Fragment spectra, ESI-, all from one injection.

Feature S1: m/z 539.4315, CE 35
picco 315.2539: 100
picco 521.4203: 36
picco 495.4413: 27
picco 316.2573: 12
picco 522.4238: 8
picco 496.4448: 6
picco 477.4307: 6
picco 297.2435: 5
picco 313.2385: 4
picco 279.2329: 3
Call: Ion C32H59O6-, likely [M-H]- of C32H60O6; structure open. Class: Fatty Acyls. Confidence 0.99.
Peak assignments: m/z 521.4203 C32H57O5- loss of H2O; m/z 495.4413 C31H59O4- loss of CO2; m/z 477.4307 C31H57O3- loss of CH2O3; m/z 315.2539 C18H35O4-; m/z 313.2385 C18H33O4-; m/z 297.2435 C18H33O3-

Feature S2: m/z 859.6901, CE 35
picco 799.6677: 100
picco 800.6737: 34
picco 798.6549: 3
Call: Lipid SM 42:1;O2 (C47H95N2O6P, [M+HCOO]-); chains and positions are not fixed. Confidence 0.95.
Peak assignments: m/z 799.6677 C46H92N2O6P- loss of C2H4O2

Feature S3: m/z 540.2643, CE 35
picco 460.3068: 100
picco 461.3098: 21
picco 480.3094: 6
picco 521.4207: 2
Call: Ion C27H42NO8S-, likely [M-H]- of C27H43NO8S; structure open. Class: Steroids and steroid derivatives. Confidence 0.98.
Peak assignments: m/z 460.3068 C27H42NO5- loss of SO3

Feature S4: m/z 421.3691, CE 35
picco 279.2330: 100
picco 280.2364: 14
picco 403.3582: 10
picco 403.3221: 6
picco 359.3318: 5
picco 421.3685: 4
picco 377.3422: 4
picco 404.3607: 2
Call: Ion C27H49O3-, likely [M-H]- of C27H50O3; structure open. Confidence 0.94.
Peak assignments: m/z 421.3685 C27H49O3- precursor; m/z 403.3582 C27H47O2- loss of H2O; m/z 359.3318 C25H43O- loss of C2H6O2; m/z 279.2330 C18H31O2- loss of C9H18O

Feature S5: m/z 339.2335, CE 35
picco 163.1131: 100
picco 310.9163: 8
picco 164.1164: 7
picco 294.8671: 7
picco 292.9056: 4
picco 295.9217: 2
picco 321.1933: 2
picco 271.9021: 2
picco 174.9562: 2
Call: Ion C23H31O2-, likely [M-H]- of C23H32O2; structure open. Class: Benzene and substituted derivatives. Confidence 0.95.
Ranked candidates for C23H32O2 [M-H]-: 2,2`-Methylenebis(6-tert-butyl-p-cresol), Cc1cc(Cc2cc(C)cc(C(C)(C)C)c2O)c(O)c(C(C)(C)C)c1 0.48; CCCCc1ccc(C)c(Cc2c(C)ccc(CCCC)c2O)c1O 0.03; something else 0.49
Peak assignments: m/z 163.1131 C11H15O- loss of C12H16O

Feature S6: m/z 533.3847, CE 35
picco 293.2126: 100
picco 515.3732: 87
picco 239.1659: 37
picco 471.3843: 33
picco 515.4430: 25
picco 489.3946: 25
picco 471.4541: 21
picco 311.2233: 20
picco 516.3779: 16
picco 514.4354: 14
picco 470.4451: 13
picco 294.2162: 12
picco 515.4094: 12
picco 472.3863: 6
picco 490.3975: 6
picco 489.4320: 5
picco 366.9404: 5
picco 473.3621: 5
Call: Ion C32H53O6-, likely [M-H]- of C32H54O6; structure open. Confidence 0.96.
Peak assignments: m/z 515.3732 C32H51O5- loss of H2O; m/z 489.3946 C31H53O4- loss of CO2; m/z 471.3843 C31H51O3- loss of CH2O3; m/z 311.2233 C18H31O4-; m/z 293.2126 C18H29O3-; m/z 239.1659 C14H23O3-

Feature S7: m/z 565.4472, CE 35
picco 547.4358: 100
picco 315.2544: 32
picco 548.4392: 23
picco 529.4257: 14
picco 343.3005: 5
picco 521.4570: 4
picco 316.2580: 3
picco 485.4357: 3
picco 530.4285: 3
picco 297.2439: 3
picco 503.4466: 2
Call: Ion C34H61O6-, likely [M-H]- of C34H62O6; structure open. Confidence 0.94.
Peak assignments: m/z 547.4358 C34H59O5- loss of H2O; m/z 529.4257 C34H57O4- loss of 2 H2O; m/z 521.4570 C33H61O4- loss of CO2; m/z 343.3005 C24H39O-; m/z 315.2544 C18H35O4-

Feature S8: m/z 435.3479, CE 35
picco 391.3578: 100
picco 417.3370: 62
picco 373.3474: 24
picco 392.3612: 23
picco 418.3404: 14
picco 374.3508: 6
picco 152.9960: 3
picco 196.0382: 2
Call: Ion C27H47O4-, likely [M-H]- of C27H48O4; structure open. Confidence 0.97.
Peak assignments: m/z 417.3370 C27H45O3- loss of H2O; m/z 391.3578 C26H47O2- loss of CO2; m/z 373.3474 C26H45O- loss of CH2O3

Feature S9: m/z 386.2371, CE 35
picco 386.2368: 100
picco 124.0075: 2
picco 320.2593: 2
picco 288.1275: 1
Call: Composition C20H36NO4S-; not identified further. Confidence 0.90.
Peak assignments: m/z 386.2368 C20H36NO4S- precursor; m/z 320.2593 C20H34NO2- loss of H2O2S; m/z 288.1275 C13H22NO4S- loss of C7H14; m/z 124.0075 C2H6NO3S-

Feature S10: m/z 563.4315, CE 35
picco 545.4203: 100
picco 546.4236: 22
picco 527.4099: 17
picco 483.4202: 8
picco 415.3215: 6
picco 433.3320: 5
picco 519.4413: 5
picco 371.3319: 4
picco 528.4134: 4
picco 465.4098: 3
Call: Ion C34H59O6-, likely [M-H]- of C34H60O6; structure open. Confidence 0.91.
Peak assignments: m/z 545.4203 C34H57O5- loss of H2O; m/z 527.4099 C34H55O4- loss of 2 H2O; m/z 519.4413 C33H59O4- loss of CO2; m/z 483.4202 C33H55O2- loss of CH4O4; m/z 433.3320 C27H45O4- loss of C7H14O2; m/z 415.3215 C27H43O3- loss of C7H16O3; m/z 371.3319 C26H43O- loss of C8H16O5

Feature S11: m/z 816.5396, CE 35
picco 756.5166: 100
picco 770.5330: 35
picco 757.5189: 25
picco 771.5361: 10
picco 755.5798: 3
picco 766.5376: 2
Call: Composition C43H79NO11P-; not identified further. Confidence 0.91.
Peak assignments: m/z 770.5330 C42H77NO9P- loss of CH2O2; m/z 756.5166 C41H75NO9P- loss of C2H4O2

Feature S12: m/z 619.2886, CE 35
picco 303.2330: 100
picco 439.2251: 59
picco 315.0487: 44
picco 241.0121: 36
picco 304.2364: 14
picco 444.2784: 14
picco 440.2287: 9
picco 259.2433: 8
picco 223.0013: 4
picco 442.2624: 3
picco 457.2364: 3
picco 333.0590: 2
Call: Composition C29H48O12P-; not identified further. Confidence 1.00.
Peak assignments: m/z 439.2251 C23H36O6P- loss of C6H12O6; m/z 315.0487 C9H16O10P-; m/z 303.2330 C20H31O2-; m/z 259.2433 C19H31-; m/z 241.0121 C6H10O8P-; m/z 223.0013 C6H8O7P-

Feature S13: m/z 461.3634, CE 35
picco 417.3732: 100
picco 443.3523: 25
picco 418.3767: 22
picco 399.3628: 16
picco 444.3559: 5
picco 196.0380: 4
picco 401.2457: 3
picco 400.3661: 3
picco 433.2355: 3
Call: Ion C29H49O4-, likely [M-H]- of C29H50O4; structure open. Confidence 0.98.
Peak assignments: m/z 443.3523 C29H47O3- loss of H2O; m/z 417.3732 C28H49O2- loss of CO2; m/z 399.3628 C28H47O- loss of CH2O3

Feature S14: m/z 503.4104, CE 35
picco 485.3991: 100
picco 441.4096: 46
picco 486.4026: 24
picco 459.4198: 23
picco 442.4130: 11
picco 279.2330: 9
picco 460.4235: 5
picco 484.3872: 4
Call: Ion C32H55O4-, likely [M-H]- of C32H56O4; structure open. Confidence 0.97.
Ranked candidates for C32H56O4 [M-H]-: CCCCCCC1C=CC(CCCCCCCC(=O)O)C(C=CCCCCCCCC(=O)O)C1CC 0.24; CCCC1C=CC(CCCCCCCCC(=O)O)C(C=CCCCCCCCCC(=O)O)C1CCC 0.16; something else 0.60
Peak assignments: m/z 485.3991 C32H53O3- loss of H2O; m/z 459.4198 C31H55O2- loss of CO2; m/z 441.4096 C31H53O- loss of CH2O3; m/z 279.2330 C18H31O2-

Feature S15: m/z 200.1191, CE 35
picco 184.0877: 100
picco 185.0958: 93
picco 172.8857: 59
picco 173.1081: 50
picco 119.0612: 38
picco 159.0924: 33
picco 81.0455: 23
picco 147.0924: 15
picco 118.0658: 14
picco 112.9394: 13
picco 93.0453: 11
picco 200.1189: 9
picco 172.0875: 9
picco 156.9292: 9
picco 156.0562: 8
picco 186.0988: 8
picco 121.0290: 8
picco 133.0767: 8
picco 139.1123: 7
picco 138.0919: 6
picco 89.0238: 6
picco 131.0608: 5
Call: Ion C12H14N3-, likely [M-H]- of C12H15N3; structure open. Confidence 0.95.
Peak assignments: m/z 200.1189 C12H14N3- precursor; m/z 185.0958 C11H11N3-•; m/z 184.0877 C11H10N3- loss of CH4; m/z 173.1081 C11H13N2- loss of HCN; m/z 172.0875 C10H10N3- loss of C2H4; m/z 159.0924 C10H11N2- loss of C2H3N; m/z 156.0562 C9H6N3- loss of C3H8; m/z 147.0924 C9H11N2- loss of C3H3N; m/z 133.0767 C8H9N2- loss of C4H5N; m/z 131.0608 C8H7N2- loss of C4H7N; m/z 119.0612 C7H7N2- loss of C5H7N; m/z 118.0658 C8H8N- loss of C4H6N2; m/z 93.0453 C5H5N2- loss of C7H9N; m/z 81.0455 C4H5N2- loss of C8H9N

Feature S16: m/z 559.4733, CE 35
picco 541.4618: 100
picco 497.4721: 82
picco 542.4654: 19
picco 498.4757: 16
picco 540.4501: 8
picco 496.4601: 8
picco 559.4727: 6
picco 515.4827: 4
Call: Ion C36H63O4-, likely [M-H]- of C36H64O4; structure open. Class: Fatty Acyls. Confidence 0.99.
Ranked candidates for C36H64O4 [M-H]-: CCCCCCC1C=CC(CCCCCCCC(=O)O)C(C=CCCCCCCCC(=O)O)C1CCCCCC 0.12; CCCCCC1C=CC(CCCCCCCCC(=O)O)C(CC=CCCCCCCCC(=O)O)C1CCCCC 0.07; CCCCCCC=CC1C(CCCCCC)C=CC(CCCCCCCC(=O)O)C1CCCCCCCC(=O)O 0.06; something else 0.75
Peak assignments: m/z 559.4727 C36H63O4- precursor; m/z 541.4618 C36H61O3- loss of H2O; m/z 515.4827 C35H63O2- loss of CO2; m/z 497.4721 C35H61O- loss of CH2O3

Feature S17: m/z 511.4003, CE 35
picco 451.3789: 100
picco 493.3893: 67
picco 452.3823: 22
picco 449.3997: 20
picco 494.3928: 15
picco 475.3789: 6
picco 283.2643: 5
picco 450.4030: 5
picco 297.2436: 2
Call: Composition C30H55O6-; not identified further. Confidence 0.99.
Peak assignments: m/z 493.3893 C30H53O5- loss of H2O; m/z 475.3789 C30H51O4- loss of 2 H2O; m/z 451.3789 C28H51O4- loss of C2H4O2; m/z 449.3997 C29H53O3- loss of CH2O3; m/z 283.2643 C18H35O2-

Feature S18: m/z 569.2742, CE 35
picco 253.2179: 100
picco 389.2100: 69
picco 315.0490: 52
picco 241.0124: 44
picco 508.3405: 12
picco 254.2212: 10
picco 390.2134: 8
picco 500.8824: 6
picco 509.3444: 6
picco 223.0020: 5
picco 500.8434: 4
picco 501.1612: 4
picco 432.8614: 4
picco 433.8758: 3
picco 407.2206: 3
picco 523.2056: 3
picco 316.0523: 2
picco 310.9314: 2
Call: Composition C25H46O12P-; not identified further. Confidence 0.99.
Peak assignments: m/z 389.2100 C19H34O6P- loss of C6H12O6; m/z 315.0490 C9H16O10P-; m/z 253.2179 C16H29O2-; m/z 241.0124 C6H10O8P-; m/z 223.0020 C6H8O7P-

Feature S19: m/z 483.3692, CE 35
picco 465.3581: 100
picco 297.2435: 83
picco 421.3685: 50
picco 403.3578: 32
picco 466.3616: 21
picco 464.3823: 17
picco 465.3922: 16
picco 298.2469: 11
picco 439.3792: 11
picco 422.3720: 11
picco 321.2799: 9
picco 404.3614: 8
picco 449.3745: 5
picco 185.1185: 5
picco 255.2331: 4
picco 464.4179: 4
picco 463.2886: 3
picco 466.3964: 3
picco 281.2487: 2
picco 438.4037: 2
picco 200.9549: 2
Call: Ion C28H51O6-, likely [M-H]- of C28H52O6; structure open. Confidence 0.98.
Peak assignments: m/z 465.3581 C28H49O5- loss of H2O; m/z 439.3792 C27H51O4- loss of CO2; m/z 421.3685 C27H49O3- loss of CH2O3; m/z 403.3578 C27H47O2- loss of CH4O4; m/z 321.2799 C21H37O2- loss of C7H14O4; m/z 297.2435 C18H33O3- loss of C10H18O3; m/z 255.2331 C16H31O2-; m/z 185.1185 C10H17O3-
